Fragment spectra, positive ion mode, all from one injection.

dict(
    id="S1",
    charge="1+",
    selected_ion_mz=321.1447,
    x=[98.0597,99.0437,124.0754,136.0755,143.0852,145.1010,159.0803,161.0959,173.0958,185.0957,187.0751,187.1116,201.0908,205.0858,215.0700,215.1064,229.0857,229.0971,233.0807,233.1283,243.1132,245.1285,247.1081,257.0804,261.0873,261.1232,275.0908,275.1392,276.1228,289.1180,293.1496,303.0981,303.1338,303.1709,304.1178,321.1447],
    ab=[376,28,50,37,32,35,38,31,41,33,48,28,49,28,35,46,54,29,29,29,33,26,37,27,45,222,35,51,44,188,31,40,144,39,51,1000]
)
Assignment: Ion formula C16H21N2O5+; adduct and structure open. Confidence 0.99. tR 192 s.
Annotated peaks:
- 98.0597 = C5H8NO+
- 99.0437 = C5H7O2+
- 124.0754 = C7H10NO+
- 136.0755 = C8H10NO+
- 143.0852 = C11H11+
- 145.1010 = C11H13+
- 159.0803 = C11H11O+
- 161.0959 = C11H13O+
- 173.0958 = C12H13O+
- 185.0957 = C13H13O+
- 187.0751 = C12H11O2+
- 187.1116 = C13H15O+
- 201.0908 = C13H13O2+
- 205.0858 = C12H13O3+
- 215.0700 = C13H11O3+
- 215.1064 = C14H15O2+
- 229.0857 = C14H13O3+ (C2H8N2O2 lost)
- 229.0971 = C13H13N2O2+ (C3H8O3 lost)
- 233.0807 = C13H13O4+ (C3H8N2O lost)
- 233.1283 = C13H17N2O2+ (C3H4O3 lost)
- 243.1132 = C14H15N2O2+ (C2H6O3 lost)
- 245.1285 = C14H17N2O2+ (C2H4O3 lost)
- 247.1081 = C13H15N2O3+ (C3H6O2 lost)
- 257.0804 = C15H13O4+ (CH8N2O lost)
- 261.0873 = C13H13N2O4+ (C3H8O lost)
- 261.1232 = C14H17N2O3+ (C2H4O2 lost)
- 275.0908 = C15H15O5+ (CH6N2 lost)
- 275.1392 = C15H19N2O3+ (CH2O2 lost)
- 276.1228 = C15H18NO4+ (CH3NO lost)
- 289.1180 = C15H17N2O4+ (CH4O lost)
- 293.1496 = C15H21N2O4+ (CO lost)
- 303.1338 = C16H19N2O4+ (H2O lost)
- 304.1178 = C16H18NO5+ (NH3 lost)
- 321.1447 = precursor

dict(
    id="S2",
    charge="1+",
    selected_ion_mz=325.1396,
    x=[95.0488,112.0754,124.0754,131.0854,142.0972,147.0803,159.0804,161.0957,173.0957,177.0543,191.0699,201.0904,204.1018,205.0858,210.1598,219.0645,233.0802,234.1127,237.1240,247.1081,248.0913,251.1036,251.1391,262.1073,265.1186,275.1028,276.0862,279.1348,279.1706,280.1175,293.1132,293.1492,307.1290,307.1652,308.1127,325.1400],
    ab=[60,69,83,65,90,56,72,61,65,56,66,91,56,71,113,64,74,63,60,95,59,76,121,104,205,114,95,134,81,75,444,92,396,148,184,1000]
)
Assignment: Ion formula C15H21N2O6+; adduct and structure open. Confidence 1.00. tR 192 s.
Annotated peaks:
- 95.0488 = C6H7O+
- 112.0754 = C6H10NO+
- 124.0754 = C7H10NO+
- 131.0854 = C10H11+
- 147.0803 = C10H11O+
- 159.0804 = C11H11O+
- 161.0957 = C11H13O+
- 173.0957 = C12H13O+
- 177.0543 = C10H9O3+
- 191.0699 = C11H11O3+
- 201.0904 = C13H13O2+
- 204.1018 = C12H14NO2+
- 205.0858 = C12H13O3+
- 219.0645 = C12H11O4+
- 233.0802 = C13H13O4+ (C2H8N2O2 lost)
- 234.1127 = C13H16NO3+ (C2H5NO3 lost)
- 247.1081 = C13H15N2O3+ (C2H6O3 lost)
- 248.0913 = C13H14NO4+ (C2H7NO2 lost)
- 251.1391 = C13H19N2O3+ (C2H2O3 lost)
- 262.1073 = C14H16NO4+ (CH5NO2 lost)
- 265.1186 = C13H17N2O4+ (C2H4O2 lost)
- 275.1028 = C14H15N2O4+ (CH6O2 lost)
- 276.0862 = C14H14NO5+ (CH7NO lost)
- 280.1175 = C14H18NO5+ (CH3NO lost)
- 293.1132 = C14H17N2O5+ (CH4O lost)
- 307.1290 = C15H19N2O5+ (H2O lost)
- 308.1127 = C15H18NO6+ (NH3 lost)
- 325.1400 = precursor

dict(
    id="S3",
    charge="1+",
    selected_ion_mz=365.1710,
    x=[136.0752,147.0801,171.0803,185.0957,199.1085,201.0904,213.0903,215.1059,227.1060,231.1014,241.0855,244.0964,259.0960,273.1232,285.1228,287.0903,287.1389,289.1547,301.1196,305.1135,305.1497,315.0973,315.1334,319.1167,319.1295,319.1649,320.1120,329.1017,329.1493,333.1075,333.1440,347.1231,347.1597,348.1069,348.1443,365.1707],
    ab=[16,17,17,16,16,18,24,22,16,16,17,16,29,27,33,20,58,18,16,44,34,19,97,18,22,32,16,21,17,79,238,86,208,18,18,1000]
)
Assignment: Ion formula C18H25N2O6+; adduct and structure open. Confidence 0.97. tR 194 s.
Annotated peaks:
- 136.0752 = C8H10NO+
- 147.0801 = C10H11O+
- 171.0803 = C12H11O+
- 185.0957 = C13H13O+
- 201.0904 = C13H13O2+
- 213.0903 = C14H13O2+
- 215.1059 = C14H15O2+
- 227.1060 = C15H15O2+
- 231.1014 = C14H15O3+
- 241.0855 = C15H13O3+
- 244.0964 = C14H14NO3+
- 259.0960 = C15H15O4+
- 273.1232 = C15H17N2O3+ (C3H8O3 lost)
- 285.1228 = C16H17N2O3+ (C2H8O3 lost)
- 287.0903 = C16H15O5+ (C2H10N2O lost)
- 287.1389 = C16H19N2O3+ (C2H6O3 lost)
- 289.1547 = C16H21N2O3+ (C2H4O3 lost)
- 305.1135 = C15H17N2O5+ (C3H8O lost)
- 305.1497 = C16H21N2O4+ (C2H4O2 lost)
- 315.1334 = C17H19N2O4+ (CH6O2 lost)
- 319.1167 = C17H19O6+ (CH6N2 lost)
- 319.1649 = C17H23N2O4+ (CH2O2 lost)
- 320.1120 = C16H18NO6+ (C2H7N lost)
- 329.1493 = C18H21N2O4+ (2 H2O lost)
- 333.1440 = C17H21N2O5+ (CH4O lost)
- 347.1597 = C18H23N2O5+ (H2O lost)
- 348.1443 = C18H22NO6+ (NH3 lost)
- 365.1707 = precursor

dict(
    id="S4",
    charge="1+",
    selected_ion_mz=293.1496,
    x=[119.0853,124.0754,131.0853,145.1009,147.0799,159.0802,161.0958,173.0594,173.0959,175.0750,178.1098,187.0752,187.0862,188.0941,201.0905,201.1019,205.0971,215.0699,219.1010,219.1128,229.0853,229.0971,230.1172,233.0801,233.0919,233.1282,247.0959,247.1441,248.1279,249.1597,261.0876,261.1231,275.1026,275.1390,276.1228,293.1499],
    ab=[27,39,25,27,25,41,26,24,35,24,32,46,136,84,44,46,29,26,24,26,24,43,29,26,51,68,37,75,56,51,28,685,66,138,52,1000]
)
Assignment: Ion formula C15H21N2O4+; adduct and structure open. Confidence 0.99. tR 194 s.
Annotated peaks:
- 124.0754 = C7H10NO+
- 159.0802 = C11H11O+
- 173.0959 = C12H13O+
- 187.0752 = C12H11O2+
- 187.0862 = C11H11N2O+
- 188.0941 = C11H12N2O+•
- 201.0905 = C13H13O2+ (C2H8N2O2 lost)
- 201.1019 = C12H13N2O+ (C3H8O3 lost)
- 205.0971 = C11H13N2O2+ (C4H8O2 lost)
- 229.0971 = C13H13N2O2+ (C2H8O2 lost)
- 230.1172 = C14H16NO2+ (CH5NO2 lost)
- 233.0919 = C12H13N2O3+ (C3H8O lost)
- 233.1282 = C13H17N2O2+ (C2H4O2 lost)
- 247.0959 = C14H15O4+ (CH6N2 lost)
- 247.1441 = C14H19N2O2+ (CH2O2 lost)
- 248.1279 = C14H18NO3+ (CH3NO lost)
- 249.1597 = C14H21N2O2+ (CO2 lost)
- 261.1231 = C14H17N2O3+ (CH4O lost)
- 275.1390 = C15H19N2O3+ (H2O lost)
- 276.1228 = C15H18NO4+ (NH3 lost)
- 293.1499 = precursor

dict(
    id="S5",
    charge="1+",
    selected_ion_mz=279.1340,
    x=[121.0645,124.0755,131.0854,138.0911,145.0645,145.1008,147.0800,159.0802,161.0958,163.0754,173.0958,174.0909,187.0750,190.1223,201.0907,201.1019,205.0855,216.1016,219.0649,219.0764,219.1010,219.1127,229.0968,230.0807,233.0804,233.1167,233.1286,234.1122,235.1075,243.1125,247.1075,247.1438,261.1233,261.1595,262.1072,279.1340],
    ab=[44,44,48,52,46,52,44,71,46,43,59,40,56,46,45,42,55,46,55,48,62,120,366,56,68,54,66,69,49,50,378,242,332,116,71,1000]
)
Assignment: Ion formula probably C14H19N2O4+. Confidence 0.90. tR 194 s.
Annotated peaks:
- 121.0645 = C8H9O+
- 124.0755 = C7H10NO+
- 131.0854 = C10H11+
- 138.0911 = C8H12NO+
- 145.0645 = C10H9O+
- 145.1008 = C11H13+
- 147.0800 = C10H11O+
- 159.0802 = C11H11O+
- 161.0958 = C11H13O+
- 163.0754 = C10H11O2+
- 173.0958 = C12H13O+
- 174.0909 = C11H12NO+
- 187.0750 = C12H11O2+ (C2H8N2O2 lost)
- 190.1223 = C12H16NO+ (C2H3NO3 lost)
- 201.0907 = C13H13O2+ (CH6N2O2 lost)
- 201.1019 = C12H13N2O+ (C2H6O3 lost)
- 205.0855 = C12H13O3+ (C2H6N2O lost)
- 216.1016 = C13H14NO2+ (CH5NO2 lost)
- 219.0649 = C12H11O4+ (C2H8N2 lost)
- 219.0764 = C11H11N2O3+ (C3H8O lost)
- 219.1010 = C13H15O3+ (CH4N2O lost)
- 219.1127 = C12H15N2O2+ (C2H4O2 lost)
- 229.0968 = C13H13N2O2+ (CH6O2 lost)
- 230.0807 = C13H12NO3+ (CH7NO lost)
- 233.0804 = C13H13O4+ (CH6N2 lost)
- 233.1286 = C13H17N2O2+ (CH2O2 lost)
- 234.1122 = C13H16NO3+ (CH3NO lost)
- 235.1075 = C12H15N2O3+ (C2H4O lost)
- 243.1125 = C14H15N2O2+ (2 H2O lost)
- 247.1075 = C13H15N2O3+ (CH4O lost)
- 261.1233 = C14H17N2O3+ (H2O lost)
- 262.1072 = C14H16NO4+ (NH3 lost)
- 279.1340 = precursor

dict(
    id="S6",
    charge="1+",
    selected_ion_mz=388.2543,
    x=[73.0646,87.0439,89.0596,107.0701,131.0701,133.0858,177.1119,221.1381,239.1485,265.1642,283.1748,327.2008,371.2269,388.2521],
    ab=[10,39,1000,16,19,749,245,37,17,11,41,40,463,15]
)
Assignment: Best structure, with high confidence: Octaethylene glycol, OCCOCCOCCOCCOCCOCCOCCOCCO (C16H34O9, [M+NH4]+). Class: Organooxygen compounds. Confidence 0.92. tR 194 s.
Candidates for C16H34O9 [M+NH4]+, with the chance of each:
- Octaethylene glycol, OCCOCCOCCOCCOCCOCCOCCOCCO (0.92)
- other (0.08)
Annotated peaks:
- 89.0596 = C4H9O2+ (*CCOCCO)
- 133.0858 = C6H13O3+ (*CCOCCOCCO)
- 177.1119 = C8H17O4+ (*CCOCCOCCOCCO)
- 283.1748 = C12H27O7+ (*OCCOCCOCCOCCOCCOCCO)
- 327.2008 = C14H31O8+ (*OCCOCCOCCOCCOCCOCCOCCO)
- 371.2269 = C16H35O9+ (NH3 lost)
- 388.2521 = precursor

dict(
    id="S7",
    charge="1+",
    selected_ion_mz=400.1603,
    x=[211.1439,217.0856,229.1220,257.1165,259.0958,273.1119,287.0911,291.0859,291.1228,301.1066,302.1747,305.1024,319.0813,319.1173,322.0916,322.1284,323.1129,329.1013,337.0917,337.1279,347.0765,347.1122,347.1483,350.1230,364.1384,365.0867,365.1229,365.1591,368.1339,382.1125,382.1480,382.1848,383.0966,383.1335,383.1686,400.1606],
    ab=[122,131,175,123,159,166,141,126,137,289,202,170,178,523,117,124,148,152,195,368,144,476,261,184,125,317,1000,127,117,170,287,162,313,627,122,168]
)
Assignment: Ion formula C18H26NO9+; adduct and structure open. Confidence 1.00. tR 197 s.
Annotated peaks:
- 217.0856 = C13H13O3+
- 229.1220 = C15H17O2+
- 257.1165 = C16H17O3+
- 259.0958 = C15H15O4+
- 273.1119 = C16H17O4+
- 287.0911 = C16H15O5+
- 291.0859 = C15H15O6+
- 291.1228 = C16H19O5+
- 301.1066 = C17H17O5+ (CH9NO4 lost)
- 319.0813 = C16H15O7+ (C2H11NO2 lost)
- 319.1173 = C17H19O6+ (CH7NO3 lost)
- 322.0916 = C15H16NO7+ (C3H10O2 lost)
- 322.1284 = C16H20NO6+ (C2H6O3 lost)
- 329.1013 = C18H17O6+ (H9NO3 lost)
- 337.0917 = C16H17O8+ (C2H9NO lost)
- 337.1279 = C17H21O7+ (CH5NO2 lost)
- 347.1122 = C18H19O7+ (2 H2O + NH3 lost)
- 350.1230 = C17H20NO7+ (CH6O2 lost)
- 364.1384 = C18H22NO7+ (2 H2O lost)
- 365.1229 = C18H21O8+ (H2O + NH3 lost)
- 368.1339 = C17H22NO8+ (CH4O lost)
- 382.1480 = C18H24NO8+ (H2O lost)
- 383.1335 = C18H23O9+ (NH3 lost)
- 400.1606 = precursor

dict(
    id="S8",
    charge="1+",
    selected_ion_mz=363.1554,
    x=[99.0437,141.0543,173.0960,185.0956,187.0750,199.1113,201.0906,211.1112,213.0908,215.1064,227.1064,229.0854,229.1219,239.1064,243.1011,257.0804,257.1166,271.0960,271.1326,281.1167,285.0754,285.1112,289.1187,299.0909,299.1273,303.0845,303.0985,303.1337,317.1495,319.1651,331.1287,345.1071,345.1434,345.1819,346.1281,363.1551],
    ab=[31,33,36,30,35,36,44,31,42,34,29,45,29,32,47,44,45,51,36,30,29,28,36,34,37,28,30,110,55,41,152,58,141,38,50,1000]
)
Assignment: Ion formula probably C18H23N2O6+. Confidence 0.67. tR 198 s.
Annotated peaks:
- 99.0437 = C5H7O2+
- 141.0543 = C7H9O3+
- 173.0960 = C12H13O+
- 185.0956 = C13H13O+
- 187.0750 = C12H11O2+
- 199.1113 = C14H15O+
- 201.0906 = C13H13O2+
- 211.1112 = C15H15O+
- 213.0908 = C14H13O2+
- 215.1064 = C14H15O2+
- 227.1064 = C15H15O2+
- 229.0854 = C14H13O3+
- 229.1219 = C15H17O2+
- 239.1064 = C16H15O2+
- 243.1011 = C15H15O3+
- 257.0804 = C15H13O4+
- 257.1166 = C16H17O3+
- 271.0960 = C16H15O4+ (C2H8N2O2 lost)
- 271.1326 = C17H19O3+ (CH4N2O3 lost)
- 285.0754 = C16H13O5+ (C2H10N2O lost)
- 285.1112 = C17H17O4+ (CH6N2O2 lost)
- 289.1187 = C15H17N2O4+ (C3H6O2 lost)
- 299.0909 = C17H15O5+ (CH8N2O lost)
- 303.1337 = C16H19N2O4+ (C2H4O2 lost)
- 317.1495 = C17H21N2O4+ (CH2O2 lost)
- 319.1651 = C17H23N2O4+ (CO2 lost)
- 331.1287 = C17H19N2O5+ (CH4O lost)
- 345.1434 = C18H21N2O5+ (H2O lost)
- 346.1281 = C18H20NO6+ (NH3 lost)
- 363.1551 = precursor

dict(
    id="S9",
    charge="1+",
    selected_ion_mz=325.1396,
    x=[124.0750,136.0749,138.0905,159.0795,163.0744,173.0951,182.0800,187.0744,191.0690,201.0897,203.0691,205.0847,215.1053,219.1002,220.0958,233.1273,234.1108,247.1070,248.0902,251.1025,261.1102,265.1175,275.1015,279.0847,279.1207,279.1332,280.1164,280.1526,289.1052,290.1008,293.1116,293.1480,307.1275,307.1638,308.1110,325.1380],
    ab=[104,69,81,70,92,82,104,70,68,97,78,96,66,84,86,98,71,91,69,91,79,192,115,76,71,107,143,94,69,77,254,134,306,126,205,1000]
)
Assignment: Ion formula C15H21N2O6+; adduct and structure open. Confidence 1.00. tR 198 s.
Annotated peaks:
- 124.0750 = C7H10NO+
- 136.0749 = C8H10NO+
- 138.0905 = C8H12NO+
- 159.0795 = C11H11O+
- 163.0744 = C10H11O2+
- 173.0951 = C12H13O+
- 182.0800 = C9H12NO3+
- 187.0744 = C12H11O2+
- 191.0690 = C11H11O3+
- 201.0897 = C13H13O2+
- 203.0691 = C12H11O3+
- 205.0847 = C12H13O3+
- 215.1053 = C14H15O2+
- 219.1002 = C13H15O3+
- 220.0958 = C12H14NO3+
- 233.1273 = C13H17N2O2+ (C2H4O4 lost)
- 247.1070 = C13H15N2O3+ (C2H6O3 lost)
- 248.0902 = C13H14NO4+ (C2H7NO2 lost)
- 251.1025 = C12H15N2O4+ (C3H6O2 lost)
- 265.1175 = C13H17N2O4+ (C2H4O2 lost)
- 275.1015 = C14H15N2O4+ (CH6O2 lost)
- 279.1332 = C14H19N2O4+ (CH2O2 lost)
- 290.1008 = C15H16NO5+ (H2O + NH3 lost)
- 293.1116 = C14H17N2O5+ (CH4O lost)
- 307.1275 = C15H19N2O5+ (H2O lost)
- 325.1380 = precursor

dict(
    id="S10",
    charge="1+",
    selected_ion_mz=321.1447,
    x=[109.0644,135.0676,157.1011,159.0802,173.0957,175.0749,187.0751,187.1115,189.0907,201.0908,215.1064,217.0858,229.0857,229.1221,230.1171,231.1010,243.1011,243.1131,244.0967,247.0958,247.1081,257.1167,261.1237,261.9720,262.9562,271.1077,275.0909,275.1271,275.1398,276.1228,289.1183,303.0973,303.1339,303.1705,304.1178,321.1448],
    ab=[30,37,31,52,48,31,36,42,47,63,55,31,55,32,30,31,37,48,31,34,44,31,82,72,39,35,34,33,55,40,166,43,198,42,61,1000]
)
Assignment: Ion formula C16H21N2O5+; adduct and structure open. Confidence 0.97. tR 198 s.
Annotated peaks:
- 109.0644 = C7H9O+
- 135.0676 = C8H9NO+•
- 157.1011 = C12H13+
- 159.0802 = C11H11O+
- 173.0957 = C12H13O+
- 175.0749 = C11H11O2+
- 187.0751 = C12H11O2+
- 187.1115 = C13H15O+
- 189.0907 = C12H13O2+
- 201.0908 = C13H13O2+
- 215.1064 = C14H15O2+
- 217.0858 = C13H13O3+
- 229.0857 = C14H13O3+ (C2H8N2O2 lost)
- 229.1221 = C15H17O2+ (CH4N2O3 lost)
- 230.1171 = C14H16NO2+ (C2H5NO3 lost)
- 231.1010 = C14H15O3+ (C2H6N2O2 lost)
- 243.1011 = C15H15O3+ (CH6N2O2 lost)
- 243.1131 = C14H15N2O2+ (C2H6O3 lost)
- 244.0967 = C14H14NO3+ (C2H7NO2 lost)
- 247.0958 = C14H15O4+ (C2H6N2O lost)
- 247.1081 = C13H15N2O3+ (C3H6O2 lost)
- 261.1237 = C14H17N2O3+ (C2H4O2 lost)
- 271.1077 = C15H15N2O3+ (CH6O2 lost)
- 275.0909 = C15H15O5+ (CH6N2 lost)
- 276.1228 = C15H18NO4+ (CH3NO lost)
- 289.1183 = C15H17N2O4+ (CH4O lost)
- 303.1339 = C16H19N2O4+ (H2O lost)
- 304.1178 = C16H18NO5+ (NH3 lost)
- 321.1448 = precursor

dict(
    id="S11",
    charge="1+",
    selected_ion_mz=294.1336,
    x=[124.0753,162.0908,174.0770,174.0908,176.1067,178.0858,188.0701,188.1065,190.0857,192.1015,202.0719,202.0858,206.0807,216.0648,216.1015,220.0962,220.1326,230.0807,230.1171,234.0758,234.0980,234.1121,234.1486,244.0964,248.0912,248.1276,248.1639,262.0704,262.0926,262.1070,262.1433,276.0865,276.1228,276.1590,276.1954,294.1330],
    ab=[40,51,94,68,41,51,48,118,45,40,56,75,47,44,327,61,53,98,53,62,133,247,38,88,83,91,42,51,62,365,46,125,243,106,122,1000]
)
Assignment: Ion formula C15H20NO5+; adduct and structure open. Confidence 1.00. tR 199 s.
Annotated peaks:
- 124.0753 = C7H10NO+
- 162.0908 = C10H12NO+
- 174.0908 = C11H12NO+
- 176.1067 = C11H14NO+
- 178.0858 = C10H12NO2+
- 188.0701 = C11H10NO2+
- 188.1065 = C12H14NO+
- 190.0857 = C11H12NO2+
- 192.1015 = C11H14NO2+
- 202.0858 = C12H12NO2+ (C3H8O3 lost)
- 206.0807 = C11H12NO3+ (C4H8O2 lost)
- 216.0648 = C12H10NO3+ (C3H10O2 lost)
- 216.1015 = C13H14NO2+ (C2H6O3 lost)
- 220.0962 = C12H14NO3+ (C3H6O2 lost)
- 220.1326 = C13H18NO2+ (C2H2O3 lost)
- 230.0807 = C13H12NO3+ (C2H8O2 lost)
- 230.1171 = C14H16NO2+ (CH2O2 + H2O lost)
- 234.0758 = C12H12NO4+ (C3H8O lost)
- 234.1121 = C13H16NO3+ (C2H4O2 lost)
- 244.0964 = C14H14NO3+ (CH6O2 lost)
- 248.0912 = C13H14NO4+ (C2H6O lost)
- 248.1276 = C14H18NO3+ (CH2O2 lost)
- 262.1070 = C14H16NO4+ (CH4O lost)
- 276.1228 = C15H18NO4+ (H2O lost)
- 294.1330 = precursor

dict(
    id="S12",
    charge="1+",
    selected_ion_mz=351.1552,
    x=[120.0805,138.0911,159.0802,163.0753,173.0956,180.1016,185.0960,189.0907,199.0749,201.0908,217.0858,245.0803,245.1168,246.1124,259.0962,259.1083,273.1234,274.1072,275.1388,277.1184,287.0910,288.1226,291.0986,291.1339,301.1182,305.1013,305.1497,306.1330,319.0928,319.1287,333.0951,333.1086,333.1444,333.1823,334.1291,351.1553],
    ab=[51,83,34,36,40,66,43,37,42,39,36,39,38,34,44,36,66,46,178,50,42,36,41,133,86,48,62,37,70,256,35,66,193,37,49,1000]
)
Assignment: Ion formula C17H23N2O6+; adduct and structure open. Confidence 1.00. tR 201 s.
Annotated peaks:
- 120.0805 = C8H10N+
- 138.0911 = C8H12NO+
- 159.0802 = C11H11O+
- 163.0753 = C10H11O2+
- 173.0956 = C12H13O+
- 180.1016 = C10H14NO2+
- 185.0960 = C13H13O+
- 189.0907 = C12H13O2+
- 199.0749 = C13H11O2+
- 201.0908 = C13H13O2+
- 217.0858 = C13H13O3+
- 245.0803 = C14H13O4+
- 245.1168 = C15H17O3+
- 246.1124 = C14H16NO3+
- 259.0962 = C15H15O4+ (C2H8N2O2 lost)
- 273.1234 = C15H17N2O3+ (C2H6O3 lost)
- 274.1072 = C15H16NO4+ (C2H7NO2 lost)
- 275.1388 = C15H19N2O3+ (C2H4O3 lost)
- 277.1184 = C14H17N2O4+ (C3H6O2 lost)
- 287.0910 = C16H15O5+ (CH8N2O lost)
- 288.1226 = C16H18NO4+ (CH5NO2 lost)
- 291.1339 = C15H19N2O4+ (C2H4O2 lost)
- 301.1182 = C16H17N2O4+ (CH6O2 lost)
- 305.1013 = C16H17O6+ (CH6N2 lost)
- 305.1497 = C16H21N2O4+ (CH2O2 lost)
- 306.1330 = C16H20NO5+ (CH3NO lost)
- 319.1287 = C16H19N2O5+ (CH4O lost)
- 333.1444 = C17H21N2O5+ (H2O lost)
- 351.1553 = precursor

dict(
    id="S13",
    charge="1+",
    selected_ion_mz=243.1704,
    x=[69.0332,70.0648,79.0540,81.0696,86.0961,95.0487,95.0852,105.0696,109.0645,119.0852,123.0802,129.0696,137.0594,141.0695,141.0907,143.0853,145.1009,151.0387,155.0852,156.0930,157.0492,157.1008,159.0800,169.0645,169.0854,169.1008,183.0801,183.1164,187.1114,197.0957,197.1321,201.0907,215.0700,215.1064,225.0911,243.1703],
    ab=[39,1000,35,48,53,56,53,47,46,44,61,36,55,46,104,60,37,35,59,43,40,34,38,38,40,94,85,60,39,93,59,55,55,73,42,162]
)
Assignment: C12H23N2O3+; most likely C12H22N2O3 as [M+H]+. No structure assigned. Class: Carboxylic acids and derivatives. Confidence 0.95. tR 204 s.
Annotated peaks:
- 70.0648 = C4H8N+
- 81.0696 = C6H9+
- 86.0961 = C5H12N+
- 95.0487 = C6H7O+
- 95.0852 = C7H11+
- 105.0696 = C8H9+
- 109.0645 = C7H9O+
- 119.0852 = C9H11+
- 123.0802 = C8H11O+
- 141.0907 = C8H13O2+
- 143.0853 = C11H11+
- 243.1703 = precursor

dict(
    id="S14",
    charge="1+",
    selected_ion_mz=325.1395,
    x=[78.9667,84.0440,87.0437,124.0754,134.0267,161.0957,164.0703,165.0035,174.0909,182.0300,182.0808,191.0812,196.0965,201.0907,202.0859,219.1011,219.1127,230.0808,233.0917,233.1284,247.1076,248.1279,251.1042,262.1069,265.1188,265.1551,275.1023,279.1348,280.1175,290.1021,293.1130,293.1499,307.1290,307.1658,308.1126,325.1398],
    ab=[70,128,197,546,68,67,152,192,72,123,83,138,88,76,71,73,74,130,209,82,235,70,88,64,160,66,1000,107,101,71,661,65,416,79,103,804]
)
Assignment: C15H21N2O6+; most likely C15H20N2O6 as [M+H]+. No structure assigned. Confidence 0.81. tR 204 s.
Annotated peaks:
- 84.0440 = C4H6NO+
- 87.0437 = C4H7O2+
- 124.0754 = C7H10NO+
- 161.0957 = C11H13O+
- 164.0703 = C9H10NO2+
- 174.0909 = C11H12NO+
- 182.0808 = C9H12NO3+
- 191.0812 = C10H11N2O2+
- 196.0965 = C10H14NO3+
- 201.0907 = C13H13O2+
- 202.0859 = C12H12NO2+
- 219.1011 = C13H15O3+
- 219.1127 = C12H15N2O2+
- 230.0808 = C13H12NO3+ (C2H9NO3 lost)
- 233.0917 = C12H13N2O3+ (C3H8O3 lost)
- 233.1284 = C13H17N2O2+ (C2H4O4 lost)
- 247.1076 = C13H15N2O3+ (C2H6O3 lost)
- 248.1279 = C14H18NO3+ (CH3NO3 lost)
- 262.1069 = C14H16NO4+ (CH5NO2 lost)
- 275.1023 = C14H15N2O4+ (CH6O2 lost)
- 280.1175 = C14H18NO5+ (CH3NO lost)
- 290.1021 = C15H16NO5+ (H2O + NH3 lost)
- 293.1130 = C14H17N2O5+ (CH4O lost)
- 307.1290 = C15H19N2O5+ (H2O lost)
- 308.1126 = C15H18NO6+ (NH3 lost)
- 325.1398 = precursor

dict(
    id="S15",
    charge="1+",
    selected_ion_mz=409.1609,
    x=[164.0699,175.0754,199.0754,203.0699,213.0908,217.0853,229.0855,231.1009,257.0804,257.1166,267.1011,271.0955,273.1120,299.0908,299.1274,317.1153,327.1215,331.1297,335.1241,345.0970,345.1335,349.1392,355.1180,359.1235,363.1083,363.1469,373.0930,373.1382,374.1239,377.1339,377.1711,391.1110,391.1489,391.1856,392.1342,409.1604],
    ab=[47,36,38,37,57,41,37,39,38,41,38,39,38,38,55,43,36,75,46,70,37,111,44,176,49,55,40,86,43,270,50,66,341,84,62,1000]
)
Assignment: C19H25N2O8+; most likely C19H24N2O8 as [M+H]+. No structure assigned. Confidence 0.83. tR 204 s.
Annotated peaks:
- 164.0699 = C9H10NO2+
- 175.0754 = C11H11O2+
- 199.0754 = C13H11O2+
- 203.0699 = C12H11O3+
- 213.0908 = C14H13O2+
- 217.0853 = C13H13O3+
- 229.0855 = C14H13O3+
- 231.1009 = C14H15O3+
- 257.0804 = C15H13O4+
- 257.1166 = C16H17O3+
- 267.1011 = C17H15O3+
- 271.0955 = C16H15O4+
- 273.1120 = C16H17O4+
- 299.0908 = C17H15O5+
- 299.1274 = C18H19O4+
- 335.1241 = C16H19N2O6+ (C3H6O2 lost)
- 345.0970 = C18H17O7+ (CH8N2O lost)
- 349.1392 = C17H21N2O6+ (C2H4O2 lost)
- 359.1235 = C18H19N2O6+ (CH6O2 lost)
- 373.1382 = C19H21N2O6+ (2 H2O lost)
- 377.1339 = C18H21N2O7+ (CH4O lost)
- 391.1489 = C19H23N2O7+ (H2O lost)
- 392.1342 = C19H22NO8+ (NH3 lost)
- 409.1604 = precursor

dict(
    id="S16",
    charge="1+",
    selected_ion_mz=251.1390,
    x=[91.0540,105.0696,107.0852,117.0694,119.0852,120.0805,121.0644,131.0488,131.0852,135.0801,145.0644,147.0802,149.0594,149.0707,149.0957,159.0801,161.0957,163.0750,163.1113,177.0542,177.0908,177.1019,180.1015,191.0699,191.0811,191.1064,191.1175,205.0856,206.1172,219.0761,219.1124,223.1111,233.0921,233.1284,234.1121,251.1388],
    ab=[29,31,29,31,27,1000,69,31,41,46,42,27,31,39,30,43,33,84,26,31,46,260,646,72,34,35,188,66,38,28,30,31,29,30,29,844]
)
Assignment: C13H19N2O3+; most likely C13H18N2O3 as [M+H]+. No structure assigned. Class: Carboxylic acids and derivatives. Confidence 0.98. tR 205 s.
Candidates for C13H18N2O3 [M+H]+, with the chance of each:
- COC(=O)C(Cc1ccccc1)NC(=O)C(C)N (0.22)
- other (0.78)
Annotated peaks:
- 120.0805 = C8H10N+
- 121.0644 = C8H9O+
- 131.0852 = C10H11+
- 135.0801 = C9H11O+
- 145.0644 = C10H9O+
- 159.0801 = C11H11O+ (C2H8N2O2 lost)
- 163.0750 = C10H11O2+ (C3H8N2O lost)
- 177.0908 = C11H13O2+ (C2H6N2O lost)
- 177.1019 = C10H13N2O+ (C3H6O2 lost)
- 180.1015 = C10H14NO2+ (C3H5NO lost)
- 191.0699 = C11H11O3+ (C2H8N2 lost)
- 191.1175 = C11H15N2O+ (C2H4O2 lost)
- 205.0856 = C12H13O3+ (CH6N2 lost)
- 251.1388 = precursor

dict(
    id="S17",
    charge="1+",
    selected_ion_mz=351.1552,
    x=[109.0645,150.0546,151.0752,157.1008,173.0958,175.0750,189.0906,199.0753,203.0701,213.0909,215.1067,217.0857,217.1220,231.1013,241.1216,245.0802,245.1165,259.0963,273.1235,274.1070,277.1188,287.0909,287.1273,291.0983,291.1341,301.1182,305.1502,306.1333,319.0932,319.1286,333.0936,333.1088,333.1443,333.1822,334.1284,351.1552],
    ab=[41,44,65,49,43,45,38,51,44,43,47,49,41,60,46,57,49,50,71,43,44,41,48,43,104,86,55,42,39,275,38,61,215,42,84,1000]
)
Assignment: Ion formula C17H23N2O6+; adduct and structure open. Confidence 1.00. tR 208 s.
Annotated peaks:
- 109.0645 = C7H9O+
- 150.0546 = C8H8NO2+
- 151.0752 = C9H11O2+
- 157.1008 = C12H13+
- 173.0958 = C12H13O+
- 175.0750 = C11H11O2+
- 189.0906 = C12H13O2+
- 199.0753 = C13H11O2+
- 203.0701 = C12H11O3+
- 213.0909 = C14H13O2+
- 215.1067 = C14H15O2+
- 217.0857 = C13H13O3+
- 217.1220 = C14H17O2+
- 231.1013 = C14H15O3+
- 241.1216 = C16H17O2+
- 245.0802 = C14H13O4+
- 245.1165 = C15H17O3+
- 259.0963 = C15H15O4+ (C2H8N2O2 lost)
- 273.1235 = C15H17N2O3+ (C2H6O3 lost)
- 274.1070 = C15H16NO4+ (C2H7NO2 lost)
- 287.0909 = C16H15O5+ (CH8N2O lost)
- 291.1341 = C15H19N2O4+ (C2H4O2 lost)
- 301.1182 = C16H17N2O4+ (CH6O2 lost)
- 306.1333 = C16H20NO5+ (CH3NO lost)
- 319.1286 = C16H19N2O5+ (CH4O lost)
- 333.1443 = C17H21N2O5+ (H2O lost)
- 334.1284 = C17H20NO6+ (NH3 lost)
- 351.1552 = precursor

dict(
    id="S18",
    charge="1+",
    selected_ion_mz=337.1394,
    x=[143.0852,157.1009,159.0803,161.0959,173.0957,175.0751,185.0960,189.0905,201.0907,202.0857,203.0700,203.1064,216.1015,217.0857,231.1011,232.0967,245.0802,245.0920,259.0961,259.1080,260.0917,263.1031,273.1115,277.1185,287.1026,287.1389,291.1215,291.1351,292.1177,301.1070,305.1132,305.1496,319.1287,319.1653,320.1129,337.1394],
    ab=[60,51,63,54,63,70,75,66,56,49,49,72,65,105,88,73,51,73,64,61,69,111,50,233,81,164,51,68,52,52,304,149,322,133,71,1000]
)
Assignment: Ion formula C16H21N2O6+; adduct and structure open. Confidence 0.99. tR 211 s.
Annotated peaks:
- 143.0852 = C11H11+
- 157.1009 = C12H13+
- 159.0803 = C11H11O+
- 161.0959 = C11H13O+
- 173.0957 = C12H13O+
- 175.0751 = C11H11O2+
- 185.0960 = C13H13O+
- 189.0905 = C12H13O2+
- 201.0907 = C13H13O2+
- 202.0857 = C12H12NO2+
- 203.0700 = C12H11O3+
- 203.1064 = C13H15O2+
- 216.1015 = C13H14NO2+
- 217.0857 = C13H13O3+
- 231.1011 = C14H15O3+
- 232.0967 = C13H14NO3+
- 245.0802 = C14H13O4+ (C2H8N2O2 lost)
- 245.0920 = C13H13N2O3+ (C3H8O3 lost)
- 259.0961 = C15H15O4+ (CH6N2O2 lost)
- 259.1080 = C14H15N2O3+ (C2H6O3 lost)
- 260.0917 = C14H14NO4+ (C2H7NO2 lost)
- 277.1185 = C14H17N2O4+ (C2H4O2 lost)
- 287.1026 = C15H15N2O4+ (CH6O2 lost)
- 292.1177 = C15H18NO5+ (CH3NO lost)
- 305.1132 = C15H17N2O5+ (CH4O lost)
- 319.1287 = C16H19N2O5+ (H2O lost)
- 320.1129 = C16H18NO6+ (NH3 lost)
- 337.1394 = precursor

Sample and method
Instrument: Orbitrap Fusion Lumos
Preparation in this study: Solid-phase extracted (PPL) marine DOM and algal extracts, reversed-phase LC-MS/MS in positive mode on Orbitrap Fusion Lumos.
Run details: material: algal extract mixed with marine dissolved organic matter; method: positive mode, MS2, Orbitrap Fusion Lumos
Study: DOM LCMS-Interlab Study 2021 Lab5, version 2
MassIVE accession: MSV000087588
